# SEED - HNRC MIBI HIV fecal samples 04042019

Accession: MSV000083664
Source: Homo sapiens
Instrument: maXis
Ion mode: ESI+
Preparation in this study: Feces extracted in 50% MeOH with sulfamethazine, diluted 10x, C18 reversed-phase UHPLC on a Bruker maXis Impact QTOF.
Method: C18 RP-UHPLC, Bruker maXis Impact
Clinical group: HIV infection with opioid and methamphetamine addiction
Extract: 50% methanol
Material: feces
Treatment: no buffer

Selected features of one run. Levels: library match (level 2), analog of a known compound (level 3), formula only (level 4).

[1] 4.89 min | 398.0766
above 70% of base peak: 398.0778 [precursor] | 30-70%: 378.0713 [C17H14F2N3O3S+ (HF lost)] | below 10%: 269.0886, 287.0764, 289.0946, 299.0769 [C17H10F3N2+ (H5NO3S lost)], 300.0774, 301.0967 [C16H14FN2O3+ (CHF2NS lost)], 303.0764, 317.0894, 318.0603, 318.0960, 319.1041 [C17H14F3N2O+ (HNO2S lost)], 328.0500, 348.0648, 368.0650 [C16H13F3N3O2S+ (CH2O lost)], 379.0738, 380.0697 [C17H13F3N3O2S+ (H2O lost)]
Which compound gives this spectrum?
Ion C17H15F3N3O3S+, likely [M+H]+ of C17H14F3N3O3S; structure open. Class: Azoles.
Structure candidates for C17H14F3N3O3S [M+H]+, most likely first: hydroxycelecoxib, NS(=O)(=O)c1ccc(-n2nc(C(F)(F)F)cc2-c2ccc(CO)cc2)cc1 (0.48) | Deracoxib, COc1ccc(-c2cc(C(F)F)nn2-c2ccc(S(N)(=O)=O)cc2)cc1F (0.32) | not listed (0.20)

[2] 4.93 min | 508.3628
above 70% of base peak: 454.3328 [C29H44NO3+ (3 H2O lost)] | 30-70%: 100.0752 [C5H10NO+], 337.2516 | 10-30%: 118.0852 [C5H12NO2+], 199.1470 [C15H19+], 200.1260 [C10H18NO3+], 209.1288, 319.2377, 338.2561, 455.3323 [C26H47O6+ (C3H3N lost)] | below 10%: 97.0639 [C6H9O+], 149.1318 [C11H17+], 166.0872 [C9H12NO2+], 180.0992, 227.1431 [C16H19O+], 228.1537, 472.3417 [C29H46NO4+ (2 H2O lost)], 490.3489 [C29H48NO5+ (H2O lost)]
Annotation?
Val-CA, CC(C)C(NC(=O)CCC(C)C1CCC2C3C(O)CC4CC(O)CCC4(C)C3CC(O)C12C)C(=O)O or a close isomer (C29H49NO6, [M+H]+). Class: Steroids and steroid derivatives.

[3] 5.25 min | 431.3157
above 70% of base peak: 413.3046 [C27H41O3+ (H2O lost)] | 30-70%: 414.3098 | 10-30%: 145.1016 [C11H13+], 147.1161 [C11H15+], 159.1150 [C12H15+], 199.1481 [C15H19+], 213.1643 [C16H21+], 227.1814, 255.2093 [C19H27+], 331.2305, 395.2957 [C27H39O2+ (2 H2O lost)] | below 10%: 107.0854 [C8H11+], 135.1162 [C10H15+], 161.1326 [C12H17+], 171.1176 [C13H15+], 239.1800 [C18H23+], 241.1938 [C18H25+], 285.1849 [C19H25O2+]
Best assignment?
Level 2: C27H46O6 | [M+H-2H2O]+ | CC(CCCC(CO)C(=O)O)C1CCC2C3C(O)CC4CC(O)CCC4(C)C3CC(O)C12C

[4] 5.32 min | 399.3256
above 70% of base peak: 381.3146 [C27H41O+ (H2O lost)] | 30-70%: 145.1020 [C11H13+] | 10-30%: 105.0705 [C8H9+], 107.0838 [C8H11+], 131.0844 [C10H11+], 135.1155 [C10H15+], 159.1155 [C12H15+], 161.1324 [C12H17+], 171.1167 [C13H15+], 173.1323 [C13H17+], 185.1313 [C14H17+], 187.1476 [C14H19+], 199.1480 [C15H19+], 213.1632 [C16H21+], 215.1798 [C16H23+], 227.1788 [C17H23+], 255.2085 [C19H27+], 382.3190
Best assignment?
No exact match. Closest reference: trihydroxycholestanoic acid, CC(CCCC(C)C1CCC2C3C(O)CC4CC(O)CCC4(C)C3CC(O)C12C)C(=O)O ([M+H-2H2O]+ 415.3207), shifted by -15.9949 (-O). (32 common, 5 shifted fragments) Ion formula C27H43O2+. Treat the relationship as a lead only.

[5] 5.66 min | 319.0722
above 70% of base peak: 138.9936 [C7H4ClO+ from *C(=O)c1ccc(Cl)cc1], 233.0350 [C13H10ClO2+ from *Oc1ccc(C(=O)c2ccc(Cl)cc2)cc1] | 30-70%: 121.0274 [C7H5O2+] | 10-30%: 140.9907, 234.0388, 235.0328 | below 10%: 122.0305, 139.9968, 236.0361
What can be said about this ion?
Putatively Fenofibric acid (C17H15ClO4, [M+H]+): CC(C)(Oc1ccc(C(=O)c2ccc(Cl)cc2)cc1)C(=O)O Isomers are not excluded.

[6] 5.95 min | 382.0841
above 70% of base peak: 382.0834 [precursor] | 30-70%: 362.0775 [C17H14F2N3O2S+ (HF lost)] | 10-30%: 282.0964, 301.0949 [C17H12F3N2+ from *c1ccc(-n2nc(C(F)(F)F)cc2-c2ccc(C)cc2)cc1], 302.1028, 303.1102 [C17H14F3N2+ from *c1ccc(-n2nc(C(F)(F)F)cc2-c2ccc(C)cc2)cc1], 363.0800 | below 10%: 207.1039, 233.1078, 263.0974, 281.0885, 283.1035, 287.0800, 300.0870, 304.1140, 332.0778, 342.0711, 364.0779
Best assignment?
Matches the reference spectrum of celecoxib. Formula C17H14F3N3O2S, ion [M+H]+, structure Cc1ccc(-c2cc(C(F)(F)F)nn2-c2ccc(S(N)(=O)=O)cc2)cc1.

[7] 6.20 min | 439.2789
above 70% of base peak: 439.2774 [precursor] | 30-70%: 352.2460 | 10-30%: 383.3317, 421.2671 [C21H38N2NaO5+ (H2O lost)] | below 10%: 121.1003, 128.0311 [C3H7NNaO3+], 131.0850, 147.1149, 213.1662, 227.1784, 253.1948 [C19H25+], 313.2520, 334.2369, 353.2501, 377.2723, 384.3372, 422.2720, 437.1960
Identity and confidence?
Ion C21H40N2NaO6+, likely [M+Na]+ of C21H40N2O6; structure open. Class: Carboxylic acids and derivatives.
Structure candidates for C21H40N2O6 [M+Na]+, most likely first: CCCCCCCCCCCCCC(O)CC(=O)NCC(=O)NC(CO)C(=O)O (in silico) (0.11) | CC(C)CCCCCCCCCCC(O)CC(=O)NCC(=O)NC(CO)C(=O)O (in silico) (0.09) | not listed (0.80)

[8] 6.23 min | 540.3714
above 70% of base peak: 166.0860 [C9H12NO2+] | 30-70%: 120.0806 [C8H10N+], 339.2673 [C24H35O+], 504.3493 [C33H46NO3+ (2 H2O lost)] | 10-30%: 201.1635 [C15H21+], 213.1620 [C16H21+], 215.1792 [C16H23+], 229.1588 [C16H21O+], 321.2570 [C24H33+], 340.2679, 505.3493 | below 10%: 119.0854 [C9H11+], 135.1151 [C10H15+], 147.1149 [C11H15+], 161.1336, 211.1484 [C16H19+], 227.1760, 239.1806 [C18H23+]
What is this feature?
Neutral formula C33H49NO5 ([M+H]+); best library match Phe-DCA, SMILES CC(CCC(=O)NC(Cc1ccccc1)C(=O)O)C1CCC2C3CCC4CC(O)CCC4(C)C3CC(O)C12C. Ambiguous: Phenylalanine conjugated chenodeoxycholic acid (CC(CCC(=O)NC(Cc1ccccc1)C(=O)O)C1CCC2C3C(O)CC4CC(O)CCC4(C)C3CCC12C) fits too.

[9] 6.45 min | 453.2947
above 70% of base peak: 453.2931 [precursor] | 30-70%: 366.2627 | 10-30%: 435.2841 [C22H40N2NaO5+ (H2O lost)] | below 10%: 109.1024, 110.0219, 128.0309 [C3H7NNaO3+], 133.1006, 140.0329, 177.1619, 191.1766, 209.0536, 213.0176, 227.0645, 348.2490, 367.2664, 368.2688, 391.2993, 436.2857
What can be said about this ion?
Ion C22H42N2NaO6+, likely [M+Na]+ of C22H42N2O6; structure open. Class: Carboxylic acids and derivatives.
Structure candidates for C22H42N2O6 [M+Na]+, most likely first: N-3-hydroxy-13-methyl-hexadecanoyl glycyl-serine, CC(C)CCCCCCCCCCCC(O)CC(=O)NCC(=O)NC(CO)C(=O)O (0.25) | CCCCCCCCCCCCCCC(O)CC(=O)NCC(=O)NC(CO)C(=O)O (in silico) (0.06) | CCCC(C)CCCCCCCCCC(O)CC(=O)NCC(=O)NC(CO)C(=O)O (0.04) | not listed (0.65)

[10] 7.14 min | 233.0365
above 70% of base peak: 138.9950 [C7H4ClO+ (C6H6O lost)] | 30-70%: 121.0285 [C7H5O2+], 140.9917 | below 10%: 86.9971, 110.9991 [C6H4Cl+], 112.9943, 129.0079, 212.0537, 233.0342 [precursor]
What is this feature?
Ion C13H10ClO2+, likely [M+H]+ of C13H9ClO2; structure open. Class: Benzene and substituted derivatives.

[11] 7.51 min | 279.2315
above 70% of base peak: 95.0846 [C7H11+] | 30-70%: 67.0537 [C5H7+], 81.0687 [C6H9+], 109.1004 [C8H13+] | 10-30%: 82.0722, 93.0691 [C7H9+], 107.0835, 123.1168 [C9H15+], 135.1161 [C10H15+], 147.1176 [C11H15+] | below 10%: 91.0543 [C7H7+], 105.0687 [C8H9+], 121.1003 [C9H13+], 131.0847 [C10H11+], 133.1015 [C10H13+], 137.1323 [C10H17+], 149.0969 [C10H13O+], 159.1144
What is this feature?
Composition C18H31O2+; not identified further. Class: Fatty Acyls.

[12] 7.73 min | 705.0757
above 70% of base peak: 89.0602 [C4H9O2+], 133.0848 [C6H13O3+], 177.1104 | 30-70%: 102.0676, 117.0901 [C6H13O2+], 144.0772 [C5H10N3O2+], 166.0899, 188.1020 [C7H14N3O3+] | 10-30%: 73.0267, 124.0800, 131.0703 [C6H11O3+], 146.0925 [C5H12N3O2+], 157.1204, 199.0888, 210.1139, 232.1314, 233.1728, 692.3853
Identity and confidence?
Ion C20H23F2N6O18S+; neutral C20H22F2N6O18S, RDBE 12; structure open.

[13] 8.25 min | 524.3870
above 70% of base peak: 142.0258 [C2H9NO4P+], 383.3661 [C28H47+] | 30-70%: 147.1152 [C11H15+] | 10-30%: 95.0856 [C7H11+], 109.1005 [C8H13+], 135.1167 [C10H15+], 149.1305 [C11H17+], 161.1318 [C12H17+], 175.1492 [C13H19+], 215.1776 [C16H23+], 384.3681 | below 10%: 162.1347, 176.1503, 187.1497, 189.1631 [C14H21+], 217.1926 [C16H25+], 243.2107 [C18H27+], 257.2251 [C19H29+]
Which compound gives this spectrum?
Ion C30H55NO4P+, likely [M+H]+ of C30H54NO4P; structure open. Class: Steroids and steroid derivatives.
Structure candidates for C30H54NO4P [M+H]+, most likely first: CC(C)C(C)CCC(C)C1CCC2C3CC=C4CC(OP(=O)(O)OCCN)CCC4(C)C3CCC12C (in silico) (0.15) | not listed (0.85)

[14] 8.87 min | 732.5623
above 70% of base peak: 552.4981 [C34H66NO4+] | 30-70%: 262.2531 [C18H32N+], 280.2632 [C18H34NO+], 553.5012, 570.5078 [C34H68NO5+] | 10-30%: 263.2384 [C18H31O+], 272.2577 [C16H34NO2+], 298.2743 [C18H36NO2+], 534.4883 [C34H64NO3+], 571.5150 | below 10%: 133.0862, 245.2260 [C18H29+], 281.2655, 299.2771, 314.2716, 316.2831 [C18H38NO3+], 535.4907, 554.5042
Annotation?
Ion C40H78NO10+, likely [M+H]+ of C40H77NO10; structure open. Class: Sphingolipids.

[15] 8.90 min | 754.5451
above 70% of base peak: 754.5450 [precursor] | below 10%: 89.0591, 117.0898 [C6H13O2+], 133.0849, 144.0762, 146.0935 [C8H13NNa+], 157.1205 [C9H17O2+], 166.0878, 177.1128, 186.1264, 188.1026 [C10H15NNaO+], 221.1342, 232.1294 [C12H19NNaO2+], 233.1751 [C12H25O4+], 587.4319, 727.5699, 744.0605, 744.2083
Annotation?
Lipid HexCer 34:1;O4 (C40H77NO10, [M+Na]+); chains and positions are not fixed. Another ion of the same compound would help confirm this.

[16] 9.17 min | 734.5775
above 70% of base peak: 554.5142 [C34H68NO4+] | 30-70%: 282.2791 [C18H36NO+], 555.5174, 572.5239 [C34H70NO5+] | 10-30%: 264.2689 [C18H34N+], 272.2585 [C16H34NO2+], 283.2825, 300.2886 [C18H38NO2+], 536.5041 [C34H66NO3+], 556.5200, 573.5273 | below 10%: 164.9220, 252.2697 [C17H34N+], 265.2555, 301.2905, 518.4960, 537.5106, 574.5324
Identity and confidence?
Ion C40H80NO10+, likely [M+H]+ of C40H79NO10; structure open. Class: Sphingolipids.

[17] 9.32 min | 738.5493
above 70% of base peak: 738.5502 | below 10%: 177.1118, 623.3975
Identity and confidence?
Lipid HexCer 34:1;O3 (C40H77NO9, [M+Na]+); chains and positions are not fixed. Another ion of the same compound would help confirm this.

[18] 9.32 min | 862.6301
above 70% of base peak: 264.2685 [C18H34N+] | 30-70%: 520.5086 [C34H66NO2+] | 10-30%: 265.2719, 282.2792 [C18H36NO+], 502.4971 [C34H64NO+], 521.5115, 844.6134 [C46H86NO12+ (H2O lost)] | below 10%: 252.2681 [C17H34N+], 256.2639 [C16H34NO+], 266.2750, 283.2828, 490.4993 [C33H64NO+], 503.4983, 504.5123 [C34H66NO+], 522.5154, 845.6178
Which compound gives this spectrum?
Hex2Cer 18:1;O2/16:0, C46H87NO13, [M+H]+ (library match).

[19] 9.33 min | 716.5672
above 70% of base peak: 536.5042 [C34H66NO3+] | 30-70%: 537.5076 | 10-30%: 264.2686 [C18H34N+], 282.2791 [C18H36NO+], 538.5145 [C34H68NO3+], 554.5152 [C34H68NO4+], 555.5200 | below 10%: 121.1007 [C9H13+], 135.1165, 247.2433, 265.2701, 272.2589 [C16H34NO2+], 283.2829, 300.2900 [C18H38NO2+], 518.4962 [C34H64NO2+], 519.4973, 539.5203, 556.5275 [C34H70NO4+]
Which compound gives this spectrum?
Ion C40H78NO9+, likely [M+H]+ of C40H77NO9; structure open. Class: Sphingolipids.

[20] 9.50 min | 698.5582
above 70% of base peak: 264.2680 [C18H34N+] | 10-30%: 252.2670 [C17H34N+], 265.2714, 518.4963 [C34H64NO2+] | below 10%: 266.2757, 282.2843, 322.2484, 334.2802, 506.4936 [C33H64NO2+], 519.5006, 520.5071 [C34H66NO2+], 521.5153, 536.5018 [C34H66NO3+], 537.5021 [C38H65O+], 560.5031 [C36H66NO3+], 695.5178, 696.5300, 698.5580 [precursor]
Best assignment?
[M+H]+ of HexCer 18:1;O2/16:1, C40H75NO8 (rule-based lipid annotation). Double-bond positions are not determined.

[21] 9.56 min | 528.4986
above 70% of base peak: 510.4865 [C32H64NO3+ (H2O lost)] | 30-70%: 256.2614 [C16H34NO+], 270.2797 [C17H36NO+], 492.4774 [C32H62NO2+ (2 H2O lost)], 511.4942 | 10-30%: 95.0851 [C7H11+], 238.2512 [C16H32N+], 252.2690 [C17H34N+], 254.2494 [C16H32NO+], 257.2697, 271.2820, 493.4826 | below 10%: 142.9370, 223.2074, 240.2668 [C16H34N+], 253.2720, 288.2860 [C17H38NO2+], 528.4985 [precursor]
Best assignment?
Ion C32H66NO4+, likely [M+H]+ of C32H65NO4; structure open.

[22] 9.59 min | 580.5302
above 70% of base peak: 264.2679 [C18H34N+] | 10-30%: 252.2678 [C17H34N+], 265.2724 | below 10%: 81.0691, 142.9373, 253.2707, 263.2408, 282.2789 [C18H36NO+], 532.5061, 544.5054 [C36H66NO2+ (2 H2O lost)], 562.5203 [C36H68NO3+ (H2O lost)], 563.5174
Which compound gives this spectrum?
Ion C36H70NO4+, likely [M+H]+ of C36H69NO4; structure open. Class: Fatty Acyls.

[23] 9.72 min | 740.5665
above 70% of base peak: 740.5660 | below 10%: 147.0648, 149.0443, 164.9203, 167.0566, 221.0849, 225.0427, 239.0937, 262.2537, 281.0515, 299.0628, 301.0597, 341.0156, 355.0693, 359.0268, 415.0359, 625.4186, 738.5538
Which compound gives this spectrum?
No annotation.

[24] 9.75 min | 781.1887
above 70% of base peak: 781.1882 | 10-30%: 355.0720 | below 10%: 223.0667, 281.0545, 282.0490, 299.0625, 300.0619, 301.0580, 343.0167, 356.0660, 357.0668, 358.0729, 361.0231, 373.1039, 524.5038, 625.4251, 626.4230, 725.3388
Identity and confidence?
Unknown.

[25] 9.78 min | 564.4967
above 70% of base peak: 564.4980 [precursor] | 30-70%: 282.2799 [C18H36NO+] | 10-30%: 262.2516, 310.3099 [C20H40NO+], 429.3351 | below 10%: 95.0841, 263.2549, 264.2661, 265.2720, 281.2935, 283.2774, 299.3038, 309.3251, 311.3111, 327.3384, 430.3427
What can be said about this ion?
Lipid Cer 33:0;O3 (C33H67NO4, [M+Na]+); chains and positions are not fixed. Another ion of the same compound would help confirm this.

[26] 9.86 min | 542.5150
above 70% of base peak: 270.2786 [C17H36NO+], 524.5040 [C33H66NO3+ (H2O lost)] | 30-70%: 252.2686 [C17H34N+], 506.4929 [C33H64NO2+ (2 H2O lost)], 525.5079 | 10-30%: 95.0842 [C7H11+], 253.2727, 254.2488 [C16H32NO+], 271.2812, 284.2955 [C18H38NO+], 312.2915 [C19H38NO2+], 507.4991 | below 10%: 97.1017 [C7H13+], 142.9384, 240.2667 [C16H34N+], 288.2867 [C17H38NO2+], 294.2778 [C19H36NO+], 542.5114 [precursor]
Annotation?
Ion C33H68NO4+, likely [M+H]+ of C33H67NO4; structure open. Class: Sphingolipids.

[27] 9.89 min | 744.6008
above 70% of base peak: 564.5353 [C36H70NO3+] | 30-70%: 565.5381, 566.5529 [C36H72NO3+], 582.5472 [C36H72NO4+], 685.4734 | 10-30%: 264.2696 [C18H34N+], 282.2794 [C18H36NO+], 283.2811, 300.2914 [C18H38NO2+], 583.5508, 584.5577 [C36H74NO4+] | below 10%: 247.2422 [C18H31+], 301.2923, 546.5262 [C36H68NO2+], 567.5629, 625.4316, 655.4714, 686.4819
What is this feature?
Lipid HexCer 36:1;O3 (C42H81NO9, [M+H]+); chains and positions are not fixed.

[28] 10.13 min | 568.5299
above 70% of base peak: 264.2688 [C18H34N+] | 10-30%: 252.2693 [C17H34N+], 265.2726, 282.2800 [C18H36NO+] | below 10%: 253.2735, 266.2742, 283.2831, 310.3114, 532.5099, 550.5202, 551.5238
Which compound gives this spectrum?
Ion C35H70NO4+, likely [M+H]+ of C35H69NO4; structure open.
Structure candidates for C35H69NO4 [M+H]+, most likely first: CCCCCCCCCCCCCC=CC(O)C(CO)NC(=O)CCCCCCCCCCCCCCCOC (0.18) | not listed (0.82)

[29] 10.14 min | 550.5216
above 70% of base peak: 264.2685 [C18H34N+] | 10-30%: 252.2692 [C17H34N+], 265.2721, 270.2804 [C17H36NO+], 282.2784 [C18H36NO+], 284.2941 [C18H38NO+] | below 10%: 109.1021 [C8H13+], 266.2888, 283.2826, 538.5168, 547.3577
What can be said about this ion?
[M+H]+ of Cer 18:1;O2/17:1, C35H67NO3 (rule-based lipid annotation). Double-bond positions are not determined.
